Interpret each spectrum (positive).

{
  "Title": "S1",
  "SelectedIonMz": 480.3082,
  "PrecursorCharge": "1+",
  "msms": [[339.290, 100, "C21H39O3+"], [340.295, 59], [93.073, 31], [308.292, 20], [337.279, 18], [97.105, 18], [177.135, 18], [265.260, 17], [306.301, 17], [121.102, 16, "C9H13+"], [96.092, 16], [98.984, 16, "H4O4P+"], [306.270, 15], [264.162, 15], [216.023, 15], [135.118, 14], [137.131, 14], [340.170, 14], [341.124, 14], [149.130, 13], [101.066, 13], [373.206, 13]]
}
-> [M+H]+ of LPE 18:1, C23H46NO7P (rule-based lipid annotation). The chain is known only by its carbons and double bonds. Eluted at 409 s.

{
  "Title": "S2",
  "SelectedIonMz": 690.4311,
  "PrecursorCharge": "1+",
  "msms": [[184.074, 100], [349.233, 54], [185.077, 27], [365.212, 22], [339.298, 20], [395.283, 19], [672.420, 16, "C39H52F2N7O+ (loss of H2O)"], [253.138, 15, "C18H18F+"], [501.361, 15], [350.238, 14], [392.075, 14], [289.092, 12, "C16H13F2NO2+•"], [397.238, 12], [477.226, 12, "C25H28FN7O2+•"], [646.404, 12, "C37H50F2N7O+ (loss of C2H4O)"], [373.246, 12, "C23H31F2N2+"], [385.260, 12, "C22H33N4O2+"], [135.122, 12], [247.098, 12], [538.218, 12], [121.860, 11], [313.341, 11]]
}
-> Ion C39H54F2N7O2+; neutral C39H53F2N7O2, RDBE 16; structure open. Eluted at 443 s.

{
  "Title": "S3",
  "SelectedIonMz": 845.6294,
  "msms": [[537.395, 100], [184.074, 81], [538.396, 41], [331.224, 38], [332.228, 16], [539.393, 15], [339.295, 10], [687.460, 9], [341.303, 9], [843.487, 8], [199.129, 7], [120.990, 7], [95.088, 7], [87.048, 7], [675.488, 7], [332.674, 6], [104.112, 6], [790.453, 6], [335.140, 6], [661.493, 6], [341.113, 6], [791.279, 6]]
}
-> Unknown. Eluted at 496 s.

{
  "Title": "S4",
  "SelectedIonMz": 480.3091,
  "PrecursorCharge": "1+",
  "msms": [[339.288, 100, "C21H39O3+"], [340.291, 28], [109.102, 13, "C8H13+"], [91.056, 9], [135.117, 9, "C10H15+"], [148.944, 9], [419.188, 9], [121.099, 9], [142.030, 8], [115.077, 8], [193.096, 8], [107.091, 8], [291.117, 8], [339.327, 8, "C22H43O2+"], [253.273, 7], [288.103, 7], [136.123, 7], [222.125, 7, "C9H21NO3P+"], [111.116, 7, "C8H15+"], [223.124, 7], [290.056, 7], [225.097, 7]]
}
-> Lipid: LPE 18:1 (C23H46NO7P, [M+H]+). Double-bond position and branching are not determined. Eluted at 410 s.

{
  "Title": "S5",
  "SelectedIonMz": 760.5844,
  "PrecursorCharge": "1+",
  "msms": [[184.073, 100, "C5H15NO4P+"], [623.501, 21], [185.076, 11], [740.540, 10], [601.502, 9], [760.575, 7], [77.042, 7], [758.580, 7], [186.090, 6, "C12H12NO+"], [645.380, 6], [619.627, 6], [116.976, 6], [397.225, 6], [436.290, 5], [740.505, 5], [339.287, 5], [153.028, 5], [207.994, 5], [605.162, 5], [619.519, 5, "C39H72O3P+"], [743.584, 5], [107.086, 5, "C8H11+"]]
}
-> [M+H]+ of PC 34:1, C42H82NO8P (rule-based lipid annotation). Eluted at 563 s.

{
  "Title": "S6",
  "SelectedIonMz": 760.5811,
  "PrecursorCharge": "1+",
  "msms": [[184.074, 100, "C5H15NO4P+"], [623.500, 16], [125.000, 10, "C2H6O4P+"], [740.526, 9], [341.301, 7], [342.314, 7, "C24H40N+"], [757.455, 7], [163.129, 6], [155.051, 6], [758.474, 6], [170.839, 6], [326.258, 6], [476.696, 6], [90.981, 6], [619.610, 6], [359.140, 6], [438.322, 6, "C25H44NO5+"], [110.917, 6], [186.071, 6], [760.588, 6, "C42H83NO8P+ precursor"], [591.320, 5], [600.462, 5, "C30H67NO8P+"]]
}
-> Level 3: PC 34:1 | C42H82NO8P | [M+H]+. Sum composition; the individual chains are not resolved. Eluted at 560 s.

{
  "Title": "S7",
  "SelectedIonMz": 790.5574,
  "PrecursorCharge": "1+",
  "msms": [[184.073, 100, "C5H15NO4P+"], [772.544, 11], [773.596, 10], [185.073, 9], [770.493, 9], [645.461, 8], [177.085, 8], [203.129, 8, "C10H19O4+"], [239.234, 8], [123.038, 7], [183.940, 7], [200.120, 7], [504.382, 7, "C27H55NO5P+"], [313.274, 7, "C19H37O3+"], [420.984, 7], [607.551, 7], [631.492, 7, "C39H67O6+"], [293.983, 7], [341.293, 7], [176.139, 7], [257.189, 7, "C18H25O+"], [351.246, 7]]
}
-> The ion is C42H81NO10P+. Confidence 0.93. Eluted at 528 s.

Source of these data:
Sample origin: Mus musculus
Instrument: maXis
Extract: ethanol-water (9:1)
Sex: female
Health: healthy
Method: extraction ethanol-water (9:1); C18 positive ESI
Genotype: germ free
Project: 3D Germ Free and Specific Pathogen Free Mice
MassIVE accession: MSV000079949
